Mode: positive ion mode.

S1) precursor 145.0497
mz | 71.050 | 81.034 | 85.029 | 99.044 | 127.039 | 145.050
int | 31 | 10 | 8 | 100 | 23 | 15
ann | C4H7O+ (C2H2O3 lost) | C5H5O+ (CH2O2 + H2O lost) | C4H5O2+ (C2H4O2 lost) | C5H7O2+ (CH2O2 lost) | C6H7O3+ (H2O lost) | C6H9O4+ precursor
Annotation: Composition C6H9O4+; not identified further. Eluted at 3.2 min.

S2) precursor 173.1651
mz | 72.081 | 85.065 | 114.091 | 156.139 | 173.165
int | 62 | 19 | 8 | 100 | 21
ann | C4H10N+ | C5H9O+ (C4H12N2 lost) | C6H12NO+ (C3H9N lost) | C9H18NO+ (NH3 lost) | C9H21N2O+ precursor
Annotation: Ion C9H21N2O+, likely [M+H]+ of C9H20N2O; structure open. Eluted at 3.2 min.

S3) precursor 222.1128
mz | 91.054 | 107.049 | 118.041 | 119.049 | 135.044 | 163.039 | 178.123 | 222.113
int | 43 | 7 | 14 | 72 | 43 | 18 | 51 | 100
ann | C7H7+ | C7H7O+ | C8H6O+• | C8H7O+ | C8H7O2+ (C4H9NO lost) | C9H7O3+ (C3H9N lost) | C11H16NO+ (CO2 lost) | C12H16NO3+ precursor
Annotation: Composition C12H16NO3+; not identified further. Eluted at 3.3 min.

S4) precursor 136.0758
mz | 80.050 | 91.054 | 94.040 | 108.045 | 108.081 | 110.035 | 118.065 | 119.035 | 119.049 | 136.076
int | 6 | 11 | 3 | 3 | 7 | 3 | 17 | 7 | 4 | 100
ann | C5H6N+ (C3H4O lost) | C7H7+ (CH3NO lost) | - | C6H6NO+ (C2H4 lost) | C7H10N+ (CO lost) | - | C8H8N+ (H2O lost) | - | C8H7O+ (NH3 lost) | C8H10NO+ precursor
Annotation: Composition C8H10NO+; not identified further. Eluted at 3.3 min.

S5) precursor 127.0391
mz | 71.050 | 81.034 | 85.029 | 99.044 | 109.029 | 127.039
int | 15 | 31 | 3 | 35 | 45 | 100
ann | C4H7O+ (C2O2 lost) | C5H5O+ (CH2O2 lost) | C4H5O2+ (C2H2O lost) | C5H7O2+ (CO lost) | C6H5O2+ (H2O lost) | C6H7O3+ precursor
Annotation: Composition C6H7O3+; not identified further. Eluted at 3.3 min.

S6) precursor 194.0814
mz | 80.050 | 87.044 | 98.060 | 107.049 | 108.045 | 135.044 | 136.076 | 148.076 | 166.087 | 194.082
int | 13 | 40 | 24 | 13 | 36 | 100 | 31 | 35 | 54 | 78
ann | C5H6N+ | C4H7O2+ | C5H8NO+ (C5H4O2 lost) | C7H7O+ (C3H5NO2 lost) | C6H6NO+ (C4H6O2 lost) | C8H7O2+ (C2H5NO lost) | C8H10NO+ (C2H2O2 lost) | C9H10NO+ (CH2O2 lost) | C9H12NO2+ (CO lost) | C10H12NO3+ precursor
Annotation: Composition C10H12NO3+; not identified further. Eluted at 3.3 min.

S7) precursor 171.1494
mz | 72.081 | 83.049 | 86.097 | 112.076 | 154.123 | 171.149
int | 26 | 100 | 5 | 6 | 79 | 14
ann | C4H10N+ (C5H9NO lost) | C5H7O+ (C4H12N2 lost) | C5H12N+ (C4H7NO lost) | C6H10NO+ (C3H9N lost) | C9H16NO+ (NH3 lost) | C9H19N2O+ precursor
Annotation: Ion C9H19N2O+, likely [M+H]+ of C9H18N2O; structure open. Eluted at 3.3 min.
Chance of each structure for C9H18N2O [M+H]+: N-(4-aminobutyl)-3-methylbut-2-enamide, CC(C)=CC(=O)NCCCCN, p=36%; N-(4-aminobutyl)-2-methylbut-2-enamide, CC=C(C)C(=O)NCCCCN, p=12%; something else, p=52%

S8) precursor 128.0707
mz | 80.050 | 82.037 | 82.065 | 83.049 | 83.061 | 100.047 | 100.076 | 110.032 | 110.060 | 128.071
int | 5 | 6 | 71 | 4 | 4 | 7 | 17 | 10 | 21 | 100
ann | C5H6N+ (CH4O2 lost) | - | C5H8N+ (CH2O2 lost) | C5H7O+ (CH3NO lost) | - | - | C5H10NO+ (CO lost) | - | C6H8NO+ (H2O lost) | C6H10NO2+ precursor
Annotation: Composition C6H10NO2+; not identified further. Eluted at 3.3 min.

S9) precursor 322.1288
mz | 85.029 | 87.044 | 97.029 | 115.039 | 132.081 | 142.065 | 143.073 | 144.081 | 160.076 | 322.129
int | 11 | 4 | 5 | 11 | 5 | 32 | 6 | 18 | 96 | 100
ann | C4H5O2+ | C4H7O2+ | C5H5O2+ | C5H7O3+ | C9H10N+ | C10H8N+ | - | C10H10N+ | C10H10NO+ | C16H20NO6+ precursor
Annotation: Ion C16H20NO6+, likely [M+H]+ of C16H19NO6; structure open. Eluted at 3.4 min.

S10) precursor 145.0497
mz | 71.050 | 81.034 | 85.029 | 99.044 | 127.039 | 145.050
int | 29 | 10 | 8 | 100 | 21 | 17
ann | C4H7O+ (C2H2O3 lost) | C5H5O+ (CH2O2 + H2O lost) | C4H5O2+ (C2H4O2 lost) | C5H7O2+ (CH2O2 lost) | C6H7O3+ (H2O lost) | C6H9O4+ precursor
Annotation: Composition C6H9O4+; not identified further. Eluted at 3.4 min.

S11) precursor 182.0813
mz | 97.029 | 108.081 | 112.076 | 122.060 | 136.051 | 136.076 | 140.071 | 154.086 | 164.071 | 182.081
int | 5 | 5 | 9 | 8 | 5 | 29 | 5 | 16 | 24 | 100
ann | C5H5O2+ (C4H7NO lost) | C7H10N+ (C2H2O3 lost) | C6H10NO+ (C3H2O2 lost) | C7H8NO+ (C2H4O2 lost) | - | C8H10NO+ (CH2O2 lost) | C7H10NO2+ (C2H2O lost) | C8H12NO2+ (CO lost) | C9H10NO2+ (H2O lost) | C9H12NO3+ precursor
Annotation: Composition C9H12NO3+; not identified further. Eluted at 3.4 min.

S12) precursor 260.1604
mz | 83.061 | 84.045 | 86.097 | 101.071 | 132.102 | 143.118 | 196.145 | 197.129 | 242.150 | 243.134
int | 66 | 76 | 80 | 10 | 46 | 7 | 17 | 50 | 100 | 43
ann | C4H7N2+ | C4H6NO+ | C5H12N+ | C4H9N2O+ | C6H14NO2+ | C7H15N2O+ | C10H18N3O+ (CH2O2 + H2O lost) | C10H17N2O2+ (CH5NO2 lost) | C11H20N3O3+ (H2O lost) | C11H19N2O4+ (NH3 lost)
Annotation: Ion C11H22N3O4+, likely [M+H]+ of C11H21N3O4; structure open. Eluted at 3.4 min.
Chance of each structure for C11H21N3O4 [M+H]+: Gln-Ile, CCC(C)C(NC(=O)C(N)CCC(N)=O)C(=O)O, p=10%; Gln-Leu, CC(C)CC(NC(=O)C(N)CCC(N)=O)C(=O)O, p=6%; something else, p=84%

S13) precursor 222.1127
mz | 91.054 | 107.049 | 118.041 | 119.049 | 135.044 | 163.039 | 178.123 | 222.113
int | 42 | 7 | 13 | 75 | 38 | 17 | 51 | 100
ann | C7H7+ | C7H7O+ | C8H6O+• | C8H7O+ | C8H7O2+ (C4H9NO lost) | C9H7O3+ (C3H9N lost) | C11H16NO+ (CO2 lost) | C12H16NO3+ precursor
Annotation: Composition C12H16NO3+; not identified further. Eluted at 3.4 min.

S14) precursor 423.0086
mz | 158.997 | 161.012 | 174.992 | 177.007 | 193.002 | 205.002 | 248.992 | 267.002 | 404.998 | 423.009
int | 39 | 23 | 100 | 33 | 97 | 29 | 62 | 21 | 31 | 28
ann | C2H9O4P2+ | C2H11O4P2+ | C2H9O5P2+ | C2H11O5P2+ | C2H11O6P2+ | C3H11O6P2+ | C4H11O8P2+ | C4H13O9P2+ | C10H15O13P2+ (H2O lost) | C10H17O14P2+ precursor
Annotation: Level 4: C10H17O14P2+. Eluted at 3.5 min.

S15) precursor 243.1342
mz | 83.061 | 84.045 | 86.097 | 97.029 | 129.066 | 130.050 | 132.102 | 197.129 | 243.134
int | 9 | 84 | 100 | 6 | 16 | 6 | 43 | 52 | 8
ann | C4H7N2+ | C4H6NO+ | C5H12N+ | C5H5O2+ | C5H9N2O2+ | C5H8NO3+ | C6H14NO2+ | C10H17N2O2+ (CH2O2 lost) | C11H19N2O4+ precursor
Annotation: Ion C11H19N2O4+, likely [M+H]+ of C11H18N2O4; structure open. Eluted at 3.5 min.
Chance of each structure for C11H18N2O4 [M+H]+: 3-(5-butan-2-yl-3,6-dioxopiperazin-2-yl)propanoic acid, CCC(C)C1NC(=O)C(CCC(=O)O)NC1=O, p=5%; PyroglutamylIsoleucine, CCC(C)C(NC(=O)C1CCC(=O)N1)C(=O)O, p=5%; Pyroglutamylleucine, CC(C)CC(NC(=O)C1CCC(=O)N1)C(=O)O, p=5%; something else, p=85%

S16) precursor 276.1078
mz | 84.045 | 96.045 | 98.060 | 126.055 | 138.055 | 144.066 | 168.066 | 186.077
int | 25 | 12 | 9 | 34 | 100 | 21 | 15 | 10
ann | C4H6NO+ | C5H6NO+ | C5H8NO+ | C6H8NO2+ | C7H8NO2+ | C6H10NO3+ | C8H10NO3+ | C8H12NO4+ (C3H6O3 lost)
Annotation: Composition C11H18NO7+; not identified further. Eluted at 3.5 min.

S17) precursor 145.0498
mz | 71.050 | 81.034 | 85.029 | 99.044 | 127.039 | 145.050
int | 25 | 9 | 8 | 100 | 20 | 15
ann | C4H7O+ (C2H2O3 lost) | C5H5O+ (CH2O2 + H2O lost) | C4H5O2+ (C2H4O2 lost) | C5H7O2+ (CH2O2 lost) | C6H7O3+ (H2O lost) | C6H9O4+ precursor
Annotation: Composition C6H9O4+; not identified further. Eluted at 3.5 min.

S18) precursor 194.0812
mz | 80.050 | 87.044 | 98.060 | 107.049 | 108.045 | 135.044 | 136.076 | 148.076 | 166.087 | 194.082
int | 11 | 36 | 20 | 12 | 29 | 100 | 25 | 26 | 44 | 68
ann | C5H6N+ | C4H7O2+ | C5H8NO+ (C5H4O2 lost) | C7H7O+ (C3H5NO2 lost) | C6H6NO+ (C4H6O2 lost) | C8H7O2+ (C2H5NO lost) | C8H10NO+ (C2H2O2 lost) | C9H10NO+ (CH2O2 lost) | C9H12NO2+ (CO lost) | C10H12NO3+ precursor
Annotation: Composition C10H12NO3+; not identified further. Eluted at 3.5 min.

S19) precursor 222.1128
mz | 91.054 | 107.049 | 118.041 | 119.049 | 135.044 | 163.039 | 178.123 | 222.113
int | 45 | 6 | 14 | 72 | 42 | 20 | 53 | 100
ann | C7H7+ | C7H7O+ | C8H6O+• | C8H7O+ | C8H7O2+ (C4H9NO lost) | C9H7O3+ (C3H9N lost) | C11H16NO+ (CO2 lost) | C12H16NO3+ precursor
Annotation: Composition C12H16NO3+; not identified further. Eluted at 3.6 min.

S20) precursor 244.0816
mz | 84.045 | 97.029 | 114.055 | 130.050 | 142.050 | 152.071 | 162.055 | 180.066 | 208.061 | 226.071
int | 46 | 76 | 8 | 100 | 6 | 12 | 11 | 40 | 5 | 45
ann | C4H6NO+ | C5H5O2+ | C5H8NO2+ | C5H8NO3+ | C6H8NO3+ | C8H10NO2+ (C2H4O4 lost) | C9H8NO2+ (CH6O4 lost) | C9H10NO3+ (CH2O2 + H2O lost) | C10H10NO4+ (2 H2O lost) | C10H12NO5+ (H2O lost)
Annotation: Ion C10H14NO6+, likely [M+H]+ of C10H13NO6; structure open. Eluted at 3.6 min.

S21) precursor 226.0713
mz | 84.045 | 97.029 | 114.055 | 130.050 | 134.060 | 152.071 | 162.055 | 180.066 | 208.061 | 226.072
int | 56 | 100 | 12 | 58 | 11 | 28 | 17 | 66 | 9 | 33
ann | C4H6NO+ | C5H5O2+ | C5H8NO2+ | C5H8NO3+ (C5H4O2 lost) | C8H8NO+ (C2H4O4 lost) | C8H10NO2+ (C2H2O3 lost) | C9H8NO2+ (CH2O2 + H2O lost) | C9H10NO3+ (CH2O2 lost) | C10H10NO4+ (H2O lost) | C10H12NO5+ precursor
Annotation: Composition C10H12NO5+; not identified further. Eluted at 3.6 min.

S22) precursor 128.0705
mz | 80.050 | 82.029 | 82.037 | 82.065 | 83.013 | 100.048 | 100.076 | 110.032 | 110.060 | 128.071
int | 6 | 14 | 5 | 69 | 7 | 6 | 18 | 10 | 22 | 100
ann | C5H6N+ (CH4O2 lost) | C4H4NO+ (C2H6O lost) | - | C5H8N+ (CH2O2 lost) | C4H3O2+ (C2H7N lost) | - | C5H10NO+ (CO lost) | - | C6H8NO+ (H2O lost) | C6H10NO2+ precursor
Annotation: Composition C6H10NO2+; not identified further. Eluted at 3.6 min.

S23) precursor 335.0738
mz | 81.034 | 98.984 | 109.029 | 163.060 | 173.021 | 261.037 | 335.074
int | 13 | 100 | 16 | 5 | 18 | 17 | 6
ann | C5H5O+ | H4O4P+ | C6H5O2+ | C6H11O5+ | C3H10O6P+ | C6H14O9P+ (C3H6O2 lost) | C9H20O11P+ precursor
Annotation: Ion C9H20O11P+, likely [M+H]+ of C9H19O11P; structure open. Class: Glycerophospholipids. Eluted at 3.6 min.
Chance of each structure for C9H19O11P [M+H]+: Glycerylphosphoinositol, O=P(O)(OCC(O)CO)OC1C(O)C(O)C(O)C(O)C1O, p=39%; O=P(O)(OCC(O)CO)OC1OC(CO)C(O)C(O)C1O, p=4%; O=P(O)(OC(CO)CO)OC1C(O)C(O)C(O)C(O)C1O (in silico), p=3%; something else, p=54%

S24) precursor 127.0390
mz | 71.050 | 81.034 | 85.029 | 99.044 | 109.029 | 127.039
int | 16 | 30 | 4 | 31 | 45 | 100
ann | C4H7O+ (C2O2 lost) | C5H5O+ (CH2O2 lost) | C4H5O2+ (C2H2O lost) | C5H7O2+ (CO lost) | C6H5O2+ (H2O lost) | C6H7O3+ precursor
Annotation: Composition C6H7O3+; not identified further. Eluted at 3.6 min.

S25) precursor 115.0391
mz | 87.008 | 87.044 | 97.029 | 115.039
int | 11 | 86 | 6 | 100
ann | C3H3O3+ (C2H4 lost) | C4H7O2+ (CO lost) | C5H5O2+ (H2O lost) | C5H7O3+ precursor
Annotation: Composition C5H7O3+; not identified further. Eluted at 3.6 min.

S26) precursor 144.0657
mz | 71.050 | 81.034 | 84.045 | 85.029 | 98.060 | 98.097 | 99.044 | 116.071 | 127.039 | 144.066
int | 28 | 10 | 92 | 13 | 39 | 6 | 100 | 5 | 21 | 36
ann | C4H7O+ (C2H3NO2 lost) | C5H5O+ (CH5NO2 lost) | C4H6NO+ (C2H4O2 lost) | C4H5O2+ (C2H5NO lost) | C5H8NO+ (CH2O2 lost) | - | C5H7O2+ (CH3NO lost) | C5H10NO2+ (CO lost) | C6H7O3+ (NH3 lost) | C6H10NO3+ precursor
Annotation: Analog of 4-Hydroxy-6-methyl-2-pyrone (Cc1cc(O)cc(=O)o1); mass difference +17.0265, +H3N. 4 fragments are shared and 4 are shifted. That gives C6H10NO3+. Treat the relationship as a lead only. Eluted at 3.6 min.

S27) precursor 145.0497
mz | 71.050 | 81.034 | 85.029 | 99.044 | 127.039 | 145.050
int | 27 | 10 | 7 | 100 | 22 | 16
ann | C4H7O+ (C2H2O3 lost) | C5H5O+ (CH2O2 + H2O lost) | C4H5O2+ (C2H4O2 lost) | C5H7O2+ (CH2O2 lost) | C6H7O3+ (H2O lost) | C6H9O4+ precursor
Annotation: Composition C6H9O4+; not identified further. Eluted at 3.7 min.

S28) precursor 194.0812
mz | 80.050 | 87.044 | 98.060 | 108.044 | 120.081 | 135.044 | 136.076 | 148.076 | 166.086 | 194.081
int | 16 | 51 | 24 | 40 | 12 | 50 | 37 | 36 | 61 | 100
ann | C5H6N+ | C4H7O2+ | C5H8NO+ (C5H4O2 lost) | C6H6NO+ (C4H6O2 lost) | C8H10N+ (C2H2O3 lost) | C8H7O2+ (C2H5NO lost) | C8H10NO+ (C2H2O2 lost) | C9H10NO+ (CH2O2 lost) | C9H12NO2+ (CO lost) | C10H12NO3+ precursor
Annotation: Composition C10H12NO3+; not identified further. Eluted at 3.7 min.

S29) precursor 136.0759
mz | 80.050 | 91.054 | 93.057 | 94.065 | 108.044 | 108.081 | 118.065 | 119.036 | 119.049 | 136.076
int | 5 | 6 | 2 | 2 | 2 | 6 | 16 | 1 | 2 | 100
ann | C5H6N+ (C3H4O lost) | C7H7+ (CH3NO lost) | - | C6H8N+ (C2H2O lost) | C6H6NO+ (C2H4 lost) | C7H10N+ (CO lost) | C8H8N+ (H2O lost) | - | C8H7O+ (NH3 lost) | C8H10NO+ precursor
Annotation: Composition C8H10NO+; not identified further. Eluted at 3.7 min.

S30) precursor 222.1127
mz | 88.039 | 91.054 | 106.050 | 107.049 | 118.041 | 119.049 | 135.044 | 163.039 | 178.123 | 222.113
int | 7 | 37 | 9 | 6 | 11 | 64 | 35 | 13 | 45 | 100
ann | C3H6NO2+ | C7H7+ | C3H8NO3+ | C7H7O+ | C8H6O+• | C8H7O+ | C8H7O2+ (C4H9NO lost) | C9H7O3+ (C3H9N lost) | C11H16NO+ (CO2 lost) | C12H16NO3+ precursor
Annotation: Composition C12H16NO3+; not identified further. Eluted at 3.7 min.

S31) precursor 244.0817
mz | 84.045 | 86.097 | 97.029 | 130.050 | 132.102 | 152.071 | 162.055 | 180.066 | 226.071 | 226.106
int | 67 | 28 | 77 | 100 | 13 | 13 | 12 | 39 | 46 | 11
ann | C4H6NO+ | - | C5H5O2+ | C5H8NO3+ | - | C8H10NO2+ (C2H4O4 lost) | C9H8NO2+ (CH6O4 lost) | C9H10NO3+ (CH2O2 + H2O lost) | C10H12NO5+ (H2O lost) | -
Annotation: Ion C10H14NO6+, likely [M+H]+ of C10H13NO6; structure open. Eluted at 3.7 min.

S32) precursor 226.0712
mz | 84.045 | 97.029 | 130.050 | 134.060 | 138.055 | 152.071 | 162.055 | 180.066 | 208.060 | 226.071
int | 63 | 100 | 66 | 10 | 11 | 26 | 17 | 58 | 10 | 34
ann | C4H6NO+ | C5H5O2+ | C5H8NO3+ (C5H4O2 lost) | C8H8NO+ (C2H4O4 lost) | C7H8NO2+ (C3H4O3 lost) | C8H10NO2+ (C2H2O3 lost) | C9H8NO2+ (CH2O2 + H2O lost) | C9H10NO3+ (CH2O2 lost) | C10H10NO4+ (H2O lost) | C10H12NO5+ precursor
Annotation: Composition C10H12NO5+; not identified further. Eluted at 3.8 min.

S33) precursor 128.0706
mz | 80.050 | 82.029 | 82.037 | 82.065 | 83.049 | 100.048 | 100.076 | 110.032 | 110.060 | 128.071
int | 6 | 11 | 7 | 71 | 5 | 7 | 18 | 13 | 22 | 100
ann | C5H6N+ (CH4O2 lost) | C4H4NO+ (C2H6O lost) | - | C5H8N+ (CH2O2 lost) | C5H7O+ (CH3NO lost) | - | C5H10NO+ (CO lost) | - | C6H8NO+ (H2O lost) | C6H10NO2+ precursor
Annotation: Composition C6H10NO2+; not identified further. Eluted at 3.8 min.

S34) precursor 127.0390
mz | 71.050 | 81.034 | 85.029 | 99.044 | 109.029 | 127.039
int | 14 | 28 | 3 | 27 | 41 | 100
ann | C4H7O+ (C2O2 lost) | C5H5O+ (CH2O2 lost) | C4H5O2+ (C2H2O lost) | C5H7O2+ (CO lost) | C6H5O2+ (H2O lost) | C6H7O3+ precursor
Annotation: Composition C6H7O3+; not identified further. Eluted at 3.8 min.

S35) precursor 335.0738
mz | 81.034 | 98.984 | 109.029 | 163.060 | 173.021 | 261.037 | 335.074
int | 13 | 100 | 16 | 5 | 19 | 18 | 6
ann | C5H5O+ | H4O4P+ | C6H5O2+ | C6H11O5+ | C3H10O6P+ | C6H14O9P+ (C3H6O2 lost) | C9H20O11P+ precursor
Annotation: Ion C9H20O11P+, likely [M+H]+ of C9H19O11P; structure open. Eluted at 3.8 min.
Chance of each structure for C9H19O11P [M+H]+: Glycerylphosphoinositol, O=P(O)(OCC(O)CO)OC1C(O)C(O)C(O)C(O)C1O, p=39%; O=P(O)(OCC(O)CO)OC1OC(CO)C(O)C(O)C1O, p=4%; O=P(O)(OC(CO)CO)OC1C(O)C(O)C(O)C(O)C1O (in silico), p=3%; something else, p=54%

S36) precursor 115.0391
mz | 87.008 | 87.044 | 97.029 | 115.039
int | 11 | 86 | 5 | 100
ann | C3H3O3+ (C2H4 lost) | C4H7O2+ (CO lost) | C5H5O2+ (H2O lost) | C5H7O3+ precursor
Annotation: Composition C5H7O3+; not identified further. Eluted at 3.8 min.

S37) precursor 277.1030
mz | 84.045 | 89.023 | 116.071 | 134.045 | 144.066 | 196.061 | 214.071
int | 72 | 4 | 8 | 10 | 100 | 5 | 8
ann | C4H6NO+ | C3H5O3+ | C5H10NO2+ | C4H8NO4+ | C6H10NO3+ | C9H10NO4+ (CH7NO3 lost) | C9H12NO5+ (CH5NO2 lost)
Annotation: Ion C10H17N2O7+, likely [M+H]+ of C10H16N2O7; structure open. Eluted at 3.8 min.

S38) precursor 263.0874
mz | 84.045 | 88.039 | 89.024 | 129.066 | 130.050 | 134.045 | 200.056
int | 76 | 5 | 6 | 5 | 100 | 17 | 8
ann | C4H6NO+ | C3H6NO2+ | - | - | C5H8NO3+ | C4H8NO4+ | C8H10NO5+ (CH5NO2 lost)
Annotation: Level 3: related to the [M+H]+ ion of .gamma.-Glutamyl-L-glutamic Acid, NC(CCC(=O)NC(CCC(=O)O)C(=O)O)C(=O)O, with -CH2 (-14.0157 Da). 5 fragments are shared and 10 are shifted. Ion C9H15N2O7+, neutral C9H14N2O7. Suggests one CH2 fewer (demethylated form or lower homolog). The scaffold is a hypothesis. Eluted at 3.8 min.

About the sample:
Source: Solanum lycopersicum
MS platform: Q Exactive
Study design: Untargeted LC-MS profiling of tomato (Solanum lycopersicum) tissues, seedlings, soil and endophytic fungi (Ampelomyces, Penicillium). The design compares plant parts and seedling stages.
Extract: methanol-water (1:1)
Method: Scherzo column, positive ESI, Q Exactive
Material: Mesocarp
Dataset: Tomato Endophyte Positive Mode
Keywords: Tomato, Endophyte
Accession: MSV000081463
